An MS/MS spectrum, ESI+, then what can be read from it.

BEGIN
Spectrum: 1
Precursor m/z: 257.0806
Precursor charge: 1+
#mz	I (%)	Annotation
105.0335	23	C7H5O+
111.0450	4
123.0439	22	C7H7O2+
131.0486	4	C9H7O+
133.0285	15	C8H5O2+
137.0234	23	C7H5O3+
141.0684	4
145.0651	6	C10H9O+
147.0433	7	C9H7O2+
163.0756	16
179.0338	78	C9H7O4+ (C6H6 lost)
227.0719	4
239.0708	23	C15H11O3+ (H2O lost)
257.0806	100	C15H13O4+ precursor
END
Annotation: Likely formula C15H12O4 ([M+H]+, ion C15H13O4+). Retention 612 s.
Chance of each structure for C15H12O4 [M+H]+: 1-phenyl-3-(2,4,5-trihydroxyphenyl)prop-2-en-1-one, O=C(C=Cc1cc(O)c(O)cc1O)c1ccccc1 16%; something else 84%

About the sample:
Listed for the study as a whole: Aspergillaceae sp., Meruliaceae sp.
Mass spectrometer: Q Exactive Plus
Sample: material: surface swab of wetted wood coupon (microbial growth); extract: ethanol swab extract; method: reverse phase LC-MS/MS, Q Exactive Plus
Data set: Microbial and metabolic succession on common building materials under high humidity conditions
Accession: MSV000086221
